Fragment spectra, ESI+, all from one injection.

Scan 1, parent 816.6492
86.0957 2
184.0725 61 C5H15NO4P+
185.0765 3
633.5817 3 C41H77O4+ (C5H14NO4P lost)
816.6470 100 C46H91NO8P+ precursor
What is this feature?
Fragments are those of a phosphatidylcholine. Mass fits PC 38:1, C46H90NO8P, as [M+H]+. Observed at 413 s.

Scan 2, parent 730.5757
57.0692 5 C4H9+
69.0695 6 C5H9+
81.0702 6 C6H9+
83.0851 6 C6H11+
95.0853 7 C7H11+
97.1013 6 C7H13+
109.1011 5 C8H13+
307.2996 9 C21H39O+
339.2899 100 C21H39O3+
340.2927 24
367.3217 15 C26H41N+•
368.3245 5
392.2928 17
393.2961 5
Identity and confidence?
The ion is C41H81NO7P+. Likely class: Glycerophospholipids. (p = 0.99). Observed at 400 s.

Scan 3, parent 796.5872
184.0735 4 C5H15NO4P+
655.5660 62 C43H75O4+ (C2H8NO4P lost)
656.5680 32
657.5727 8
796.5850 100 C45H83NO8P+ precursor
What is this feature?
The ion is C45H83NO8P+. Likely class: Glycerophospholipids. (p = 1.00). Observed at 373 s.

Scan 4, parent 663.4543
57.0695 9
383.1409 9 C22H24O4P+
439.2036 28 C26H32O4P+
440.2068 8
495.2667 100 C30H40O4P+ (C12H24 lost)
496.2696 38
497.2731 5
551.3293 77 C34H48O4P+ (C8H16 lost)
552.3329 32
553.3343 7
607.3918 30 C38H56O4P+ (C4H8 lost)
608.3957 15
609.3987 4
663.4542 5 C42H64O4P+ precursor
Annotation?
C42H63O4P, seen as [M+H]+. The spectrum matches Tris(2,4-di-tert-butylphenyl)phosphate, CC(C)(C)c1ccc(OP(=O)(Oc2ccc(C(C)(C)C)cc2C(C)(C)C)Oc2ccc(C(C)(C)C)cc2C(C)(C)C)c(C(C)(C)C)c1 (MSI level 2). Belongs to Organic acids and derivatives > Organic phosphoric acids and derivatives. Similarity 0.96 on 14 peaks. Observed at 354 s.

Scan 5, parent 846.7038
60.0440 23 C2H6NO+
282.2787 23 C18H36NO+
300.2900 9 C18H38NO2+
310.3111 14
648.6291 13 C42H82NO3+ (C6H14O7 lost)
649.6310 9
661.6134 20
662.6166 11
666.6400 100 C42H84NO4+ (C6H12O6 lost)
667.6428 53
668.6447 14
684.6501 51 C42H86NO5+ (C6H10O5 lost)
685.6524 35
686.6567 7
Annotation?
C48H96NO10+; most likely C48H95NO10 as [M+H]+. No structure assigned. Likely class: Sphingolipids. (p = 0.96). Observed at 431 s.

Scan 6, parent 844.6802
184.0734 42 C5H15NO4P+
185.0792 3
661.6120 4 C43H81O4+ (C5H14NO4P lost)
662.6153 2
844.6789 100 C48H95NO8P+ precursor
What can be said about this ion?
Lipid: PC 40:1 (C48H94NO8P, [M+H]+). Observed at 447 s.

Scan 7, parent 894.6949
86.0965 1 C5H12N+
104.1063 2 C5H14NO+
124.9988 1 C2H6O4P+
184.0408 1
184.0729 29 C5H15NO4P+
185.0769 1
231.1228 1
894.6932 100 C52H97NO8P+ precursor
What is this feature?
Lipid: PC 44:4 (C52H96NO8P, [M+H]+). Observed at 453 s.

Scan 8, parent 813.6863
184.0735 59 C5H15NO4P+
185.0769 3
813.6857 100 C47H94N2O6P+ precursor
What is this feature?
C47H94N2O6P+; most likely C47H93N2O6P as [M+H]+. No structure assigned. Likely class: Sphingolipids. (p = 0.97). Observed at 400 s.

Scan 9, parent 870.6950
86.0963 1
184.0732 30 C5H15NO4P+
185.0762 2
870.6943 100 C50H97NO8P+ precursor
Identity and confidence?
Fragments are those of a phosphatidylcholine. Mass fits PC 42:2, C50H96NO8P, as [M+H]+. Observed at 457 s.

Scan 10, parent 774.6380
86.0952 2
184.0734 41 C5H15NO4P+
185.0744 2
186.0788 2
774.6375 100 C44H89NO7P+ precursor
What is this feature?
Lipid: PC O-36:1 (C44H88NO7P, [M+H]+). Observed at 395 s.

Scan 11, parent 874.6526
60.0441 24 C2H6NO+
310.3107 34 C20H40NO+
311.3128 10
328.3210 15 C20H42NO2+
676.6570 19 C44H86NO3+ (C4H7O7P lost)
689.6436 49 C45H85O4+ (C3H8NO6P lost)
690.6461 22
691.6494 10
694.6694 100 C44H88NO4+ (C4H5O6P lost)
695.6729 54
696.6787 12
712.6811 62 C44H90NO5+ (C4H3O5P lost)
713.6843 36
714.6902 8
Annotation?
PS 42:1, C48H92NO10P, [M+H]+; phosphatidylserine by its class-specific fragments. Observed at 468 s.

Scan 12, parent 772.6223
86.0960 2 C5H12N+
124.9996 3 C2H6O4P+
184.0732 47 C5H15NO4P+
185.0764 6
631.5669 6 C41H75O4+ (C3H12NO3P lost)
632.5712 2
772.6208 100 C44H87NO7P+ precursor
Best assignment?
Level 3: PC O-36:2 | C44H86NO7P | [M+H]+. Observed at 390 s.

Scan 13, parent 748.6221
104.1061 1
184.0730 44 C5H15NO4P+
748.6208 100 C42H87NO7P+ precursor
What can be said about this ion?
Level 3: PC O-34:0 | C42H86NO7P | [M+H]+. Observed at 391 s.

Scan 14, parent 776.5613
184.0737 4 C5H15NO4P+
307.2975 1
385.2736 38 C25H37O3+
386.2774 13
387.2790 2
392.2918 29 C20H43NO4P+
393.2958 6
508.2811 5 C27H43NO6P+
509.2848 2
522.3537 2 C26H53NO7P+
635.5394 10 C43H71O3+ (C2H8NO4P lost)
636.5432 6
637.5469 2
776.5592 100 C45H79NO7P+ precursor
What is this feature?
The ion is C45H79NO7P+. Likely class: Glycerophospholipids. (p = 1.00). Observed at 349 s.

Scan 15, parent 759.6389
184.0737 85 C5H15NO4P+
185.0765 4
759.6371 100 C43H88N2O6P+ precursor
Best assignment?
sphingomyelin; SM 38:1;O2; C43H87N2O6P; [M+H]+. Observed at 364 s.

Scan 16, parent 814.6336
86.0963 2 C5H12N+
184.0734 36 C5H15NO4P+
185.0768 3
814.6322 100 C46H89NO8P+ precursor
Annotation?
phosphatidylcholine; PC 38:2; C46H88NO8P; [M+H]+. Only the total of carbons and double bonds is known. Observed at 377 s.

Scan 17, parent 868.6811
60.0787 2
149.0811 2
166.1082 2
184.0735 49 C5H15NO4P+
185.0753 2
185.8522 5
338.3416 2
686.6133 3
823.6629 2
868.6788 100 C50H95NO8P+ precursor
Annotation?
Level 3: PC 42:3 | C50H94NO8P | [M+H]+. Observed at 440 s.

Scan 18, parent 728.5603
67.0536 6 C5H7+
69.0697 5 C5H9+
81.0698 10 C6H9+
83.0847 5 C6H11+
95.0852 9 C7H11+
97.1011 4 C7H13+
109.1013 5 C8H13+
294.3141 4 C20H40N+
307.2983 6 C21H39O+
337.2740 100 C21H37O3+
338.2771 25
339.2842 5
392.2913 21 C20H43NO4P+
393.2952 5
Identity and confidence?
The ion is C41H79NO7P+. Likely class: Glycerophospholipids. (p = 1.00). Observed at 370 s.

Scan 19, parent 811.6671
86.0962 4 C5H12N+
184.0728 67 C5H15NO4P+
185.0757 4
811.6672 100 C47H92N2O6P+ precursor
What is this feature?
[M+H]+ of SM 42:3;O2, C47H91N2O6P. (p = 0.99). Observed at 372 s.

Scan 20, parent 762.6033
86.0962 2
184.0734 43 C5H15NO4P+
185.0767 2
762.6029 100 C42H85NO8P+ precursor
Identity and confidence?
C42H85NO8P+; most likely C42H84NO8P as [M+H]+. No structure assigned. Likely class: Glycerophospholipids. (p = 1.00). Observed at 366 s.

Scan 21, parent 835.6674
86.0962 44 C5H12N+
87.1000 4
133.0859 6
146.9816 19 C2H5NaO4P+
184.0737 13
612.6121 3
651.5347 6
652.5978 60 C42H79NNaO2+ (C5H14NO4P lost)
653.6040 29
654.6060 6
776.5914 100 C44H84NNaO6P+ (C3H9N lost)
777.5920 55
778.5897 12
835.6643 94 C47H93N2NaO6P+ precursor
Which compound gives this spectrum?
[M+Na]+ of SM 42:2;O2, C47H93N2O6P. (p = 0.97). Observed at 406 s.

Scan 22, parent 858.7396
60.0441 23 C2H6NO+
184.0726 22 C9H12O4+•
292.2991 9 C20H38N+
310.3099 18 C20H40NO+
328.3217 17 C20H42NO2+
346.3304 15 C20H44NO3+
347.3329 8
660.6637 13 C44H86NO2+ (C6H14O7 lost)
678.6733 100 C44H88NO3+ (C6H12O6 lost)
679.6779 49
680.6791 15
696.6849 77 C44H90NO4+ (C6H10O5 lost)
697.6875 43
698.6895 13
What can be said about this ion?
C50H100NO9+; most likely C50H99NO9 as [M+H]+. No structure assigned. Likely class: Sphingolipids. (p = 0.98). Observed at 480 s.

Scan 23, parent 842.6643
60.0806 1
184.0731 32 C5H15NO4P+
185.0771 3
661.6113 2 C43H81O4+ (C5H12NO4P lost)
842.6638 100 C48H93NO8P+ precursor
Annotation?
Level 3: PC 40:2 | C48H92NO8P | [M+H]+. Observed at 421 s.

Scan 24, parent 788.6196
86.0961 1
184.0735 34 C5H15NO4P+
185.0761 2
788.6180 100 C44H87NO8P+ precursor
Identity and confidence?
Level 3: PC 36:1 | C44H86NO8P | [M+H]+. Observed at 368 s.

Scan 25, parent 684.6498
60.0439 100 C2H6NO+
264.2679 40 C18H34N+
282.2791 84 C18H36NO+
283.2810 34
292.2982 19 C20H38N+
300.2885 39 C18H38NO2+
310.3051 49
311.3170 20
328.3212 22 C20H42NO2+
428.3682 20
648.6276 30 C42H82NO3+ (2 H2O lost)
649.6302 25
666.6389 90 C42H84NO4+ (H2O lost)
667.6441 62
Best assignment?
The ion is C42H86NO5+. Likely class: Sphingolipids. (p = 0.99). Observed at 435 s.

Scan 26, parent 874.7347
60.0441 26 C2H6NO+
292.3004 11 C20H38N+
310.3102 43 C20H40NO+
311.3134 9
676.6586 18 C44H86NO3+ (C6H14O7 lost)
677.6633 8
689.6436 40
690.6464 19
694.6703 100 C44H88NO4+ (C6H12O6 lost)
695.6738 52
696.6767 14
712.6806 63 C44H90NO5+ (C6H10O5 lost)
713.6841 41
714.6893 12
Best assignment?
C50H100NO10+; most likely C50H99NO10 as [M+H]+. No structure assigned. (p = 0.99). Observed at 470 s.

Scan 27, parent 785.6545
184.0733 100 C5H15NO4P+
785.6533 43 C45H90N2O6P+ precursor
What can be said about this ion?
Fragments are those of a sphingomyelin. Mass fits SM 40:2;O2, C45H89N2O6P, as [M+H]+. Observed at 375 s.

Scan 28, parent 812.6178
86.0965 2 C5H12N+
184.0732 38 C5H15NO4P+
185.0761 3
812.6163 100 C46H87NO8P+ precursor
Which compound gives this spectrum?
[M+H]+ of PC 38:3, C46H86NO8P. (p = 0.96). Observed at 351 s.

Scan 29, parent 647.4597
57.0694 1 C4H9+
147.1161 1 C11H15+
235.0503 1
291.1125 1
347.1776 1
441.2924 1
630.6175 1
647.4591 100 C42H64O3P+ precursor
Best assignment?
C42H64O3P+; most likely C42H63O3P as [M+H]+. No structure assigned. Likely class: Benzene and substituted derivatives. (p = 0.93). Observed at 454 s.
Possible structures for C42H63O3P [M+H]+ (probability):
- 30% Irgafos 168, CC(C)(C)c1ccc(OP(Oc2ccc(C(C)(C)C)cc2C(C)(C)C)Oc2ccc(C(C)(C)C)cc2C(C)(C)C)c(C(C)(C)C)c1
- 7% tris(3,5-ditert-butylphenyl) phosphite, CC(C)(C)c1cc(OP(Oc2cc(C(C)(C)C)cc(C(C)(C)C)c2)Oc2cc(C(C)(C)C)cc(C(C)(C)C)c2)cc(C(C)(C)C)c1
- 63% none of these

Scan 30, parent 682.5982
57.0697 18 C4H9+
67.0538 9 C5H7+
69.0694 12 C5H9+
71.0486 28 C4H7O+
71.0856 21 C5H11+
83.0852 12 C6H11+
85.1014 16 C6H13+
265.2544 14
383.3144 64 C23H43O4+
384.3192 21
409.3314 100 C25H45O4+
410.3342 30
577.5185 51 C37H69O4+ (C4H11NO2 lost)
578.5237 20
What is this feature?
C41H80NO6+; most likely C41H76O6 as [M+NH4]+. No structure assigned. Likely class: Glycerolipids. (p = 0.95). Observed at 476 s.

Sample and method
Method: lipidomics CSH positive MS/MS
Run type: pooled QC
Title: Metabolomics Workbench ST000354 - GNPS - Metabolite comparison of mouse gastric tissue and glands
